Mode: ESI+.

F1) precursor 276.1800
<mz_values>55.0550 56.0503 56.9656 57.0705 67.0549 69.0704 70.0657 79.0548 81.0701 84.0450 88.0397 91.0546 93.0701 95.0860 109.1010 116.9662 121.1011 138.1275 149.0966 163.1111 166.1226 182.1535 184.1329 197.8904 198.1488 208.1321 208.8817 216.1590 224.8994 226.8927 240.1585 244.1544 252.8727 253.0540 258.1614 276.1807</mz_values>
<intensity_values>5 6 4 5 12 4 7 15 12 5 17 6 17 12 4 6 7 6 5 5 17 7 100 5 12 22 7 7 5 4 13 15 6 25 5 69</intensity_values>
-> Likely formula C13H25NO5 ([M+H]+, ion C13H26NO5+). Estimated probability 0.95. Eluted at 3.4 min.
Peak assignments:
- 276.1807 precursor
- 244.1544 C12H22NO4+
- 240.1585 C13H22NO3+
- 216.1590 C11H22NO3+
- 208.1321 C12H18NO2+
- 198.1488 C11H20NO2+
- 184.1329 C10H18NO2+
- 182.1535 C11H20NO+
- 166.1226 C10H16NO+
- 163.1111 C11H15O+
- 149.0966 C10H13O+
- 138.1275 C9H16N+
- 121.1011 C9H13+
- 109.1010 C8H13+
- 95.0860 C7H11+
- 93.0701 C7H9+
- 91.0546 C7H7+
- 88.0397 C3H6NO2+
- 84.0450 C4H6NO+
- 81.0701 C6H9+
- 79.0548 C6H7+
- 70.0657 C4H8N+
- 69.0704 C5H9+
- 67.0549 C5H7+
- 57.0705 C4H9+
- 56.0503 C3H6N+
- 55.0550 C4H7+

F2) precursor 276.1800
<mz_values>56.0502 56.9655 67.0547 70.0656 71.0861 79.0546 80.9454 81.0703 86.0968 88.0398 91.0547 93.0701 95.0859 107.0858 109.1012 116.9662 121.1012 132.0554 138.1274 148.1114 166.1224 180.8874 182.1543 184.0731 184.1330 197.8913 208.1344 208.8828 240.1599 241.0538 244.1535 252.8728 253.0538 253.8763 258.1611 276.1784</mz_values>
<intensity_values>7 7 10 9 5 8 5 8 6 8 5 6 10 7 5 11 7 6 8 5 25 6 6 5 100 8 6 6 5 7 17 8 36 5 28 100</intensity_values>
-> Likely formula C13H25NO5 ([M+H]+, ion C13H26NO5+). Estimated probability 0.92. Eluted at 3.4 min.
Peak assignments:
- 276.1784 precursor
- 244.1535 C12H22NO4+
- 240.1599 C13H22NO3+
- 208.1344 C12H18NO2+
- 184.1330 C10H18NO2+
- 182.1543 C11H20NO+
- 166.1224 C10H16NO+
- 148.1114 C10H14N+
- 138.1274 C9H16N+
- 121.1012 C9H13+
- 109.1012 C8H13+
- 107.0858 C8H11+
- 95.0859 C7H11+
- 93.0701 C7H9+
- 91.0547 C7H7+
- 88.0398 C3H6NO2+
- 86.0968 C5H12N+
- 81.0703 C6H9+
- 79.0546 C6H7+
- 71.0861 C5H11+
- 70.0656 C4H8N+
- 67.0547 C5H7+
- 56.0502 C3H6N+

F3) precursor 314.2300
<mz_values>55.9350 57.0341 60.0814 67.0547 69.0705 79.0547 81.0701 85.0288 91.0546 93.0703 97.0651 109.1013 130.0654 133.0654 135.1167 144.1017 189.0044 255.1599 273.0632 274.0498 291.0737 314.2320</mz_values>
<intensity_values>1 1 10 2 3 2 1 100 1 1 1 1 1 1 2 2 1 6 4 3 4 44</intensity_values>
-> Composition C17H32NO4+; not identified further. Class: Fatty Acyls. Estimated probability 1.00. Eluted at 4.7 min.
Peak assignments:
- 314.2320 precursor
- 255.1599 C14H23O4+
- 85.0288 C4H5O2+
- 60.0814 C3H10N+

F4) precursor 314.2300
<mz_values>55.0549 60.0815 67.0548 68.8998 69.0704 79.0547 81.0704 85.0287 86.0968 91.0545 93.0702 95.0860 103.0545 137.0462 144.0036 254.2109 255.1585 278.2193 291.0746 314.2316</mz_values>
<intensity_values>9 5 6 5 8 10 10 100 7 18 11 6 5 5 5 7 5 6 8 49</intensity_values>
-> Composition C17H32NO4+; not identified further. Class: Fatty Acyls. Estimated probability 1.00. Eluted at 4.8 min.
Peak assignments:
- 314.2316 precursor
- 255.1585 C14H23O4+
- 254.2109 C15H28NO2+
- 103.0545 C8H7+
- 95.0860 C7H11+
- 93.0702 C7H9+
- 91.0545 C7H7+
- 86.0968 C5H12N+
- 85.0287 C4H5O2+
- 81.0704 C6H9+
- 79.0547 C6H7+
- 69.0704 C5H9+
- 67.0548 C5H7+
- 60.0815 C3H10N+
- 55.0549 C4H7+

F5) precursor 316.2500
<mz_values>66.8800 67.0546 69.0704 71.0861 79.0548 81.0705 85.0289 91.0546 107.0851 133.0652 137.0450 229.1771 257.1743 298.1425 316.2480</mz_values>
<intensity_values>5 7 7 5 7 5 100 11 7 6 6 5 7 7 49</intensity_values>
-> Composition C17H34NO4+; not identified further. Class: Fatty Acyls. Estimated probability 1.00. Eluted at 4.9 min.
Peak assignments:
- 316.2480 precursor
- 257.1743 C14H25O4+
- 133.0652 C9H9O+
- 107.0851 C8H11+
- 91.0546 C7H7+
- 85.0289 C4H5O2+
- 81.0705 C6H9+
- 79.0548 C6H7+
- 71.0861 C5H11+
- 69.0704 C5H9+
- 67.0546 C5H7+

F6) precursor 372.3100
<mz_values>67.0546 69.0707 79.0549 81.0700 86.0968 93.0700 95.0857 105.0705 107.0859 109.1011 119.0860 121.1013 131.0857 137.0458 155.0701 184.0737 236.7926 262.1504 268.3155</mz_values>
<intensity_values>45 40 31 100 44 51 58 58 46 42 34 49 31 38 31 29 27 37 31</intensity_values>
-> Composition C21H42NO4+; not identified further. Class: Fatty Acyls. Estimated probability 0.96. Eluted at 4.9 min.
Peak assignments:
- 155.0701 C8H11O3+
- 131.0857 C10H11+
- 121.1013 C9H13+
- 119.0860 C9H11+
- 109.1011 C8H13+
- 107.0859 C8H11+
- 105.0705 C8H9+
- 95.0857 C7H11+
- 93.0700 C7H9+
- 86.0968 C5H12N+
- 81.0700 C6H9+
- 79.0549 C6H7+
- 69.0707 C5H9+
- 67.0546 C5H7+

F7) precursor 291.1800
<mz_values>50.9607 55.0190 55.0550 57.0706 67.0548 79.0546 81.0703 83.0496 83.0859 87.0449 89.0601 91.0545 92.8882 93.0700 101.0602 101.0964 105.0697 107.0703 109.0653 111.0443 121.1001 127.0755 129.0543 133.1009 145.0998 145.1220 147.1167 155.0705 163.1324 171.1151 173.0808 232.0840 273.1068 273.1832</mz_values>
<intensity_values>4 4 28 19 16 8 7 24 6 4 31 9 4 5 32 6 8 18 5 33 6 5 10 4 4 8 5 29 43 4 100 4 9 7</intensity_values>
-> Likely formula C14H26O6 ([M+H]+, ion C14H27O6+). Estimated probability 0.99. Eluted at 4.9 min.
Candidates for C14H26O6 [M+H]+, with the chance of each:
- 6-[2-(2-butoxyethoxy)ethoxy]-6-oxohexanoic acid, CCCCOCCOCCOC(=O)CCCCC(=O)O, p=0.46
- other, p=0.54
Peak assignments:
- 173.0808 C8H13O4+
- 163.1324 C8H19O3+
- 155.0705 C8H11O3+
- 147.1167 C11H15+
- 145.1220 C8H17O2+
- 133.1009 C10H13+
- 129.0543 C6H9O3+
- 127.0755 C7H11O2+
- 121.1001 C9H13+
- 111.0443 C6H7O2+
- 109.0653 C7H9O+
- 107.0703 C4H11O3+
- 105.0697 C8H9+
- 101.0964 C6H13O+
- 101.0602 C5H9O2+
- 93.0700 C7H9+
- 91.0545 C7H7+
- 89.0601 C4H9O2+
- 83.0859 C6H11+
- 83.0496 C5H7O+
- 81.0703 C6H9+
- 79.0546 C6H7+
- 67.0548 C5H7+
- 57.0706 C4H9+
- 55.0550 C4H7+

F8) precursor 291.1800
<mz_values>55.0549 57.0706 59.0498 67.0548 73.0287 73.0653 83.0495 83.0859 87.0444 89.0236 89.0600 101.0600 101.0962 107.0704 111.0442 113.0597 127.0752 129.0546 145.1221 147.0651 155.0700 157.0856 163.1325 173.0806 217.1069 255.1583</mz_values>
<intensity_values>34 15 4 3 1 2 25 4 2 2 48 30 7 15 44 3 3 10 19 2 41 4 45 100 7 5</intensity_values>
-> Likely formula C14H26O6 ([M+H]+, ion C14H27O6+). Estimated probability 1.00. Eluted at 4.9 min.
Candidates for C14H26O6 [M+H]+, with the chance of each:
- 6-[2-(2-butoxyethoxy)ethoxy]-6-oxohexanoic acid, CCCCOCCOCCOC(=O)CCCCC(=O)O, p=0.46
- other, p=0.54
Peak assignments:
- 255.1583 C14H23O4+
- 217.1069 C10H17O5+
- 173.0806 C8H13O4+
- 163.1325 C8H19O3+
- 155.0700 C8H11O3+
- 145.1221 C8H17O2+
- 129.0546 C6H9O3+
- 111.0442 C6H7O2+
- 107.0704 C4H11O3+
- 101.0962 C6H13O+
- 101.0600 C5H9O2+
- 89.0600 C4H9O2+
- 83.0495 C5H7O+
- 59.0498 C3H7O+
- 57.0706 C4H9+
- 55.0549 C4H7+

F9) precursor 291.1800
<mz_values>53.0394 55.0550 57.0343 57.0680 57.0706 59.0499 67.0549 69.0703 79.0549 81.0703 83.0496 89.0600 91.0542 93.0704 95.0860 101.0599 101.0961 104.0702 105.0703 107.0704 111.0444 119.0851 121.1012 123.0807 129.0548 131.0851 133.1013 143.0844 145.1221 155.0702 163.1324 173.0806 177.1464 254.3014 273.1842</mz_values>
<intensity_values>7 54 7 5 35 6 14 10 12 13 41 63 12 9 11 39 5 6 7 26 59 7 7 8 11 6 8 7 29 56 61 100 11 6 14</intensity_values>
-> Likely formula C14H26O6 ([M+H]+, ion C14H27O6+). Estimated probability 0.98. Eluted at 5.0 min.
Candidates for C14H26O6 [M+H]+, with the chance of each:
- 6-[2-(2-butoxyethoxy)ethoxy]-6-oxohexanoic acid, CCCCOCCOCCOC(=O)CCCCC(=O)O, p=0.46
- other, p=0.54
Peak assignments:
- 173.0806 C8H13O4+
- 163.1324 C8H19O3+
- 155.0702 C8H11O3+
- 145.1221 C8H17O2+
- 133.1013 C10H13+
- 131.0851 C10H11+
- 129.0548 C6H9O3+
- 123.0807 C8H11O+
- 121.1012 C9H13+
- 119.0851 C9H11+
- 111.0444 C6H7O2+
- 107.0704 C4H11O3+
- 105.0703 C8H9+
- 101.0961 C6H13O+
- 101.0599 C5H9O2+
- 95.0860 C7H11+
- 93.0704 C7H9+
- 91.0542 C7H7+
- 89.0600 C4H9O2+
- 83.0496 C5H7O+
- 81.0703 C6H9+
- 79.0549 C6H7+
- 69.0703 C5H9+
- 67.0549 C5H7+
- 59.0499 C3H7O+
- 57.0706 C4H9+
- 57.0343 C3H5O+
- 55.0550 C4H7+
- 53.0394 C4H5+

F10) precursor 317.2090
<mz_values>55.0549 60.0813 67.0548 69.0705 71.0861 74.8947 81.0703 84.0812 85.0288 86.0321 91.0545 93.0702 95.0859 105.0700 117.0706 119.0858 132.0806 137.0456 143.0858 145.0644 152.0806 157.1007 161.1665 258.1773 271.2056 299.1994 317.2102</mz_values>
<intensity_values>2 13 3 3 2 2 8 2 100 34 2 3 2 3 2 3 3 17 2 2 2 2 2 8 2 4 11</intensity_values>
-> Composition C20H29O3+; not identified further. Estimated probability 0.95. Eluted at 5.0 min.
Peak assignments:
- 317.2102 precursor
- 85.0288 C4H5O2+
- 81.0703 C6H9+

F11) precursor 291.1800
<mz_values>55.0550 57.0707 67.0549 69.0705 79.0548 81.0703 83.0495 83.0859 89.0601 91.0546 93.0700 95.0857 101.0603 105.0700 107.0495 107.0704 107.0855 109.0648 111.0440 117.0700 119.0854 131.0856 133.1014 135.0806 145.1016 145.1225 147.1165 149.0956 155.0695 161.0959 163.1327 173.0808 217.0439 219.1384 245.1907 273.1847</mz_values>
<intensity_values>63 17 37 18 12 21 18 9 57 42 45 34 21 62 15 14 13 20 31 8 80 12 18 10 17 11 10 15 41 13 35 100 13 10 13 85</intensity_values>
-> Likely formula C14H26O6 ([M+H]+, ion C14H27O6+). Estimated probability 0.99. Eluted at 5.0 min.
Candidates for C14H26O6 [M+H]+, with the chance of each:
- 6-[2-(2-butoxyethoxy)ethoxy]-6-oxohexanoic acid, CCCCOCCOCCOC(=O)CCCCC(=O)O, p=0.18
- other, p=0.82
Peak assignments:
- 219.1384 C14H19O2+
- 173.0808 C8H13O4+
- 163.1327 C8H19O3+
- 161.0959 C11H13O+
- 155.0695 C8H11O3+
- 149.0956 C10H13O+
- 147.1165 C11H15+
- 145.1225 C8H17O2+
- 145.1016 C11H13+
- 135.0806 C9H11O+
- 133.1014 C10H13+
- 131.0856 C10H11+
- 119.0854 C9H11+
- 117.0700 C9H9+
- 111.0440 C6H7O2+
- 109.0648 C7H9O+
- 107.0855 C8H11+
- 107.0704 C4H11O3+
- 107.0495 C7H7O+
- 105.0700 C8H9+
- 101.0603 C5H9O2+
- 95.0857 C7H11+
- 93.0700 C7H9+
- 91.0546 C7H7+
- 89.0601 C4H9O2+
- 83.0859 C6H11+
- 83.0495 C5H7O+
- 81.0703 C6H9+
- 79.0548 C6H7+
- 69.0705 C5H9+
- 67.0549 C5H7+
- 57.0707 C4H9+
- 55.0550 C4H7+

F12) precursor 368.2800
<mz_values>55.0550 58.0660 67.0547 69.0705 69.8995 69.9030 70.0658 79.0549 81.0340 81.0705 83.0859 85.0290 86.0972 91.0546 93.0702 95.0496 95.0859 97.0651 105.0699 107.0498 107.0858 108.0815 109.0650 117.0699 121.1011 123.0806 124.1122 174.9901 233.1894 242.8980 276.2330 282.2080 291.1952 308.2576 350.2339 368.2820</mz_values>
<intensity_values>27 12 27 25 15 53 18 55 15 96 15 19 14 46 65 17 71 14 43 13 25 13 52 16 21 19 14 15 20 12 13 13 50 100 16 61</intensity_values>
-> Composition C21H38NO4+; not identified further. Estimated probability 0.99. Eluted at 5.4 min.
Peak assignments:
- 368.2820 precursor
- 308.2576 C19H34NO2+
- 291.1952 C18H27O3+
- 282.2080 C16H28NO3+
- 276.2330 C18H30NO+
- 233.1894 C16H25O+
- 124.1122 C8H14N+
- 123.0806 C8H11O+
- 121.1011 C9H13+
- 117.0699 C9H9+
- 109.0650 C7H9O+
- 108.0815 C7H10N+
- 107.0858 C8H11+
- 107.0498 C7H7O+
- 105.0699 C8H9+
- 97.0651 C6H9O+
- 95.0859 C7H11+
- 95.0496 C6H7O+
- 93.0702 C7H9+
- 91.0546 C7H7+
- 86.0972 C5H12N+
- 85.0290 C4H5O2+
- 83.0859 C6H11+
- 81.0705 C6H9+
- 81.0340 C5H5O+
- 79.0549 C6H7+
- 70.0658 C4H8N+
- 69.0705 C5H9+
- 67.0547 C5H7+
- 58.0660 C3H8N+
- 55.0550 C4H7+

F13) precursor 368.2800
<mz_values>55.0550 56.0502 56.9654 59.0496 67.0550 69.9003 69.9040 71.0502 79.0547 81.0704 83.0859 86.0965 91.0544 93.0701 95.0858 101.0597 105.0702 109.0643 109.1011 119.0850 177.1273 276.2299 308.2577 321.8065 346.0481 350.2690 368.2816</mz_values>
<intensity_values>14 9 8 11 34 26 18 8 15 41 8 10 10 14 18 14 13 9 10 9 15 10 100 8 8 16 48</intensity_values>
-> Composition C21H38NO4+; not identified further. Estimated probability 0.99. Eluted at 5.5 min.
Peak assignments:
- 368.2816 precursor
- 350.2690 C21H36NO3+
- 308.2577 C19H34NO2+
- 177.1273 C12H17O+
- 119.0850 C9H11+
- 109.1011 C8H13+
- 109.0643 C7H9O+
- 105.0702 C8H9+
- 101.0597 C5H9O2+
- 95.0858 C7H11+
- 93.0701 C7H9+
- 91.0544 C7H7+
- 86.0965 C5H12N+
- 83.0859 C6H11+
- 81.0704 C6H9+
- 79.0547 C6H7+
- 71.0502 C4H7O+
- 67.0550 C5H7+
- 59.0496 C3H7O+
- 56.0502 C3H6N+
- 55.0550 C4H7+

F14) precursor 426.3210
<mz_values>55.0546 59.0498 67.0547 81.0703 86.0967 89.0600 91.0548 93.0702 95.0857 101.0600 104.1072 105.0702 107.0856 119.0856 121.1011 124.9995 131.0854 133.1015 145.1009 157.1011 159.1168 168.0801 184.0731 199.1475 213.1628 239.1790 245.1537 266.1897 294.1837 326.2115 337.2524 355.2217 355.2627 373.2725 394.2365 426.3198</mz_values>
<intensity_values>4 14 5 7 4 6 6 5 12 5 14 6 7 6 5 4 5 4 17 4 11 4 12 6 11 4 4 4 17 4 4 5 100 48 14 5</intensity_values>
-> Composition C24H44NO5+; not identified further. Class: Steroids and steroid derivatives. Estimated probability 1.00. Eluted at 5.6 min.
Peak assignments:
- 426.3198 precursor
- 373.2725 C24H37O3+
- 355.2627 C24H35O2+
- 213.1628 C16H21+
- 199.1475 C15H19+
- 168.0801 C12H10N+
- 159.1168 C12H15+
- 157.1011 C12H13+
- 145.1009 C11H13+
- 133.1015 C10H13+
- 131.0854 C10H11+
- 121.1011 C9H13+
- 119.0856 C9H11+
- 107.0856 C8H11+
- 105.0702 C8H9+
- 101.0600 C5H9O2+
- 95.0857 C7H11+
- 93.0702 C7H9+
- 91.0548 C7H7+
- 81.0703 C6H9+
- 67.0547 C5H7+
- 59.0498 C3H7O+

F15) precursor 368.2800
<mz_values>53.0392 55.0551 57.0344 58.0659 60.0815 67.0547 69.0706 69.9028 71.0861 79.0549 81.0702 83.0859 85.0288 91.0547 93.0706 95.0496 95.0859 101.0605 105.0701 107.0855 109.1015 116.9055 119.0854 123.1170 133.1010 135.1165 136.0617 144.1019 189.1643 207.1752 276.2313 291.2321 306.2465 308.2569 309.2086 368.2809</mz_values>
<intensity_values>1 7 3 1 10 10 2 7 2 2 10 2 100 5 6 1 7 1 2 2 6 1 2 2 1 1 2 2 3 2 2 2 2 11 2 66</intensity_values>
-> [M+H]+ of CAR 14:2, C21H37NO4 (rule-based lipid annotation). Eluted at 5.6 min.
Peak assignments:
- 368.2809 precursor
- 308.2569 C19H34NO2+
- 109.1015 C8H13+
- 95.0859 C7H11+
- 93.0706 C7H9+
- 91.0547 C7H7+
- 85.0288 C4H5O2+
- 81.0702 C6H9+
- 67.0547 C5H7+
- 60.0815 C3H10N+
- 55.0551 C4H7+

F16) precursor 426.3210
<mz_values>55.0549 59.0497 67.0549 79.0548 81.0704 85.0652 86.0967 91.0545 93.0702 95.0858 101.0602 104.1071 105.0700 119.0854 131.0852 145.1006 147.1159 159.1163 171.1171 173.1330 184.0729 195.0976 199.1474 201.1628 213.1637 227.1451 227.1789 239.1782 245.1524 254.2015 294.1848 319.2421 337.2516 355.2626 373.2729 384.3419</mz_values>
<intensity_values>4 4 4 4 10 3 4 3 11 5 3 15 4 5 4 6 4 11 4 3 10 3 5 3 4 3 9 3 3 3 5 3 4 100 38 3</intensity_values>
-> Composition C24H44NO5+; not identified further. Class: Steroids and steroid derivatives. Estimated probability 1.00. Eluted at 5.6 min.
Peak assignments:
- 373.2729 C24H37O3+
- 355.2626 C24H35O2+
- 227.1789 C17H23+
- 213.1637 C16H21+
- 199.1474 C15H19+
- 159.1163 C12H15+
- 147.1159 C11H15+
- 145.1006 C11H13+
- 119.0854 C9H11+
- 95.0858 C7H11+
- 93.0702 C7H9+
- 81.0704 C6H9+
- 79.0548 C6H7+
- 67.0549 C5H7+

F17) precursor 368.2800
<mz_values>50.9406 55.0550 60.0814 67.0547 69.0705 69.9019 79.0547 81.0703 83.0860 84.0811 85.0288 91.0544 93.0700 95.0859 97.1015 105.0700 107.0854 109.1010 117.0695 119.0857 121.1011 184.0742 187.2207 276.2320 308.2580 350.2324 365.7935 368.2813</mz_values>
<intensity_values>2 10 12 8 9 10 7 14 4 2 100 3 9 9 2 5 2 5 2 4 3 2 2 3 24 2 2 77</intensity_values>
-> Composition C21H38NO4+; not identified further. Class: Fatty Acyls. Estimated probability 1.00. Eluted at 5.6 min.
Peak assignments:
- 368.2813 precursor
- 308.2580 C19H34NO2+
- 109.1010 C8H13+
- 105.0700 C8H9+
- 95.0859 C7H11+
- 93.0700 C7H9+
- 85.0288 C4H5O2+
- 81.0703 C6H9+
- 79.0547 C6H7+
- 69.0705 C5H9+
- 67.0547 C5H7+
- 60.0814 C3H10N+
- 55.0550 C4H7+

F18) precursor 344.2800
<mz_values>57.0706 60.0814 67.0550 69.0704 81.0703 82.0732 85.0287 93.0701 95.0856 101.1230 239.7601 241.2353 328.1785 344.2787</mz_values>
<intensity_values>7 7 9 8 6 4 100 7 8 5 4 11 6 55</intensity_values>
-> Composition C19H38NO4+; not identified further. Class: Fatty Acyls. Estimated probability 1.00. Eluted at 5.6 min.
Peak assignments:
- 344.2787 precursor
- 95.0856 C7H11+
- 93.0701 C7H9+
- 85.0287 C4H5O2+
- 81.0703 C6H9+
- 69.0704 C5H9+
- 67.0550 C5H7+
- 60.0814 C3H10N+
- 57.0706 C4H9+

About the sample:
Sample origin: Papio
Instrument: Q Exactive
Preparation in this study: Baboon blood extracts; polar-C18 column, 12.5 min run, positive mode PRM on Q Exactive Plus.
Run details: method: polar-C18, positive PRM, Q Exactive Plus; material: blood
Data set: Massive UTEP BB Pos PRM 04192019
Accession: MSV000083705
